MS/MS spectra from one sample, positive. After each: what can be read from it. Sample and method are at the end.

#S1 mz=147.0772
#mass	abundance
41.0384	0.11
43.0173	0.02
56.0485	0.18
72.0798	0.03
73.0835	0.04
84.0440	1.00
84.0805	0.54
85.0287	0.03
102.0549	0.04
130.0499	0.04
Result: Level 3: C5H10N2O3 | [M+H]+ | Glutamine or isomer | NC(=O)CCC(N)C(=O)O. tR 1.0 min.
Annotated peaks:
56.0485 = C3H6N+ loss of C2H5NO3
84.0440 = C4H6NO+ loss of CH5NO2
85.0287 = C4H5O2+ loss of CH6N2O
102.0549 = C4H8NO2+ loss of CH3NO
130.0499 = C5H8NO3+ loss of NH3

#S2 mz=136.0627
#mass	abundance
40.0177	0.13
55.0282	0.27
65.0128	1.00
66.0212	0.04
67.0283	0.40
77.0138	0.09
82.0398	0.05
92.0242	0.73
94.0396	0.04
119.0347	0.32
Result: [M+H]+ of Adenine (C5H5N5); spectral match. Nc1ncnc2[nH]cnc12. tR 1.2 min.
Annotated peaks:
40.0177 = C2H2N+ loss of C3H4N4
55.0282 = C2H3N2+ loss of C3H3N3
65.0128 = C3HN2+ loss of C2H5N3
67.0283 = C3H3N2+ loss of C2H3N3
77.0138 = C4HN2+ loss of CH5N3
82.0398 = C3H4N3+ loss of C2H2N2
92.0242 = C4H2N3+ loss of CH4N2
94.0396 = C4H4N3+ loss of CH2N2
119.0347 = C5H3N4+ loss of NH3

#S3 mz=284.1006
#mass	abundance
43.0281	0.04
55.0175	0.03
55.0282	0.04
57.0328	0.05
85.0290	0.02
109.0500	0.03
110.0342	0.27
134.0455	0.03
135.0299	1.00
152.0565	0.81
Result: Ion C10H14N5O5+, likely [M+H]+ of C10H13N5O5; structure open. (p = 0.92). tR 1.3 min.
Annotated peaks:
57.0328 = C3H5O+
110.0342 = C4H4N3O+ loss of C6H10N2O4
135.0299 = C5H3N4O+ loss of C5H11NO4
152.0565 = C5H6N5O+ loss of C5H8O4
Chance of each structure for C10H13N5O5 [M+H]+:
Guanosine, Nc1nc2c(ncn2C2OC(CO)C(O)C2O)c(=O)[nH]1 0.40
other 0.60

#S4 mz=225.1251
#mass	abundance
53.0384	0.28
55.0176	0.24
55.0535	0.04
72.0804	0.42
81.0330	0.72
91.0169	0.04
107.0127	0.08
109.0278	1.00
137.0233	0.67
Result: Ion C11H17N2O3+, likely [M+H]+ of C11H16N2O3; structure open. (p = 0.99). tR 1.3 min.
Annotated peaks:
53.0384 = C4H5+ loss of C7H12N2O3
55.0176 = C3H3O+ loss of C8H14N2O2
55.0535 = C4H7+ loss of C7H10N2O3
72.0804 = C4H10N+ loss of C7H7NO3
81.0330 = C5H5O+ loss of C6H12N2O2
109.0278 = C6H5O2+ loss of C5H12N2O
137.0233 = C7H5O3+ loss of C4H12N2
Chance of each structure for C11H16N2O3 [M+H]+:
N-(4-aminobutyl)-2,5-dihydroxybenzamide, NCCCCNC(=O)c1cc(O)ccc1O 0.17
Aminochelin, NCCCCNC(=O)c1cccc(O)c1O 0.13
N-(1-aminobutyl)-2,3-dihydroxybenzamide, CCCC(N)NC(=O)c1cccc(O)c1O 0.03
other 0.67

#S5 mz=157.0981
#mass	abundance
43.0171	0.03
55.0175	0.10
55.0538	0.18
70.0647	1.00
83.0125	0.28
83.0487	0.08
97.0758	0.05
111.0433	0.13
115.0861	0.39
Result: The ion is C7H13N2O2+. (p = 1.00). tR 1.4 min.
Annotated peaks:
55.0175 = C3H3O+ loss of C4H10N2O
55.0538 = C4H7+ loss of C3H6N2O2
70.0647 = C4H8N+ loss of C3H5NO2
83.0125 = C4H3O2+ loss of C3H10N2
83.0487 = C5H7O+ loss of C2H6N2O
97.0758 = C5H9N2+ loss of C2H4O2
111.0433 = C6H7O2+ loss of CH6N2
115.0861 = C5H11N2O+ loss of C2H2O

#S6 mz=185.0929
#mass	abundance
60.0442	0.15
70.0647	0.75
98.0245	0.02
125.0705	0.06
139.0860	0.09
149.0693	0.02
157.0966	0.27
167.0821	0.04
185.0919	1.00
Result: The ion is C8H13N2O3+. (p = 1.00). tR 1.4 min.
Annotated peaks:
60.0442 = C2H6NO+ loss of C6H7NO2
70.0647 = C4H8N+ loss of C4H5NO3
125.0705 = C6H9N2O+ loss of C2H4O2
139.0860 = C7H11N2O+ loss of CH2O2
157.0966 = C7H13N2O2+ loss of CO
167.0821 = C8H11N2O2+ loss of H2O
185.0919 = C8H13N2O3+ (precursor)
Chance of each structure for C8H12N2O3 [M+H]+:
O=C1NC(CO)C(=O)N2CCCC12 0.47
other 0.53

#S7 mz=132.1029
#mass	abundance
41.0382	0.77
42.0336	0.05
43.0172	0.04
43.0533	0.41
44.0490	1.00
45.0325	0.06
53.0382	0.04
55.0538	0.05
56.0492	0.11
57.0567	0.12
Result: Ion C6H14NO2+, likely [M+H]+ of C6H13NO2; structure open. (p = 1.00). tR 1.4 min.
Annotated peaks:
41.0382 = C3H5+ loss of C3H9NO2
42.0336 = C2H4N+ loss of C4H10O2
43.0533 = C3H7+ loss of C3H7NO2
44.0490 = C2H6N+ loss of C4H8O2
45.0325 = C2H5O+ loss of C4H9NO
55.0538 = C4H7+ loss of C2H7NO2
56.0492 = C3H6N+ loss of C3H8O2
Chance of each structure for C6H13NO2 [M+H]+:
Leucine, CC(C)CC(N)C(=O)O 0.40
Isoleucine, CCC(C)C(N)C(=O)O 0.20
other 0.40

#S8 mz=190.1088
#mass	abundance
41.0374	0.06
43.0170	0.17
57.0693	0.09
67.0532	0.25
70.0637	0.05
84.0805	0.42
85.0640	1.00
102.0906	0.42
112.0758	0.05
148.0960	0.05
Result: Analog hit: Alaremycin 2 | CC(=O)NC(C)C(=O)CCC(=O)O | [M+H]+ | delta +2.0157 | +H2. That gives C8H15NO4 ([M+H]+). The scaffold is a hypothesis. tR 1.4 min.
Annotated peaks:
41.0374 = C3H5+ loss of C5H11NO4
43.0170 = C2H3O+ loss of C6H13NO3
57.0693 = C4H9+ loss of C4H7NO4
67.0532 = C5H7+ loss of C3H9NO4
84.0805 = C5H10N+ loss of C3H6O4
85.0640 = C5H9O+ loss of C3H7NO3
102.0906 = C5H12NO+ loss of C3H4O3
112.0758 = C6H10NO+ loss of C2H6O3

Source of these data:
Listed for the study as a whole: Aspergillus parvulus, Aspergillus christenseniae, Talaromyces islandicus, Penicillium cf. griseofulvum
MS platform: 6545 Q-TOF LC/MS
Project: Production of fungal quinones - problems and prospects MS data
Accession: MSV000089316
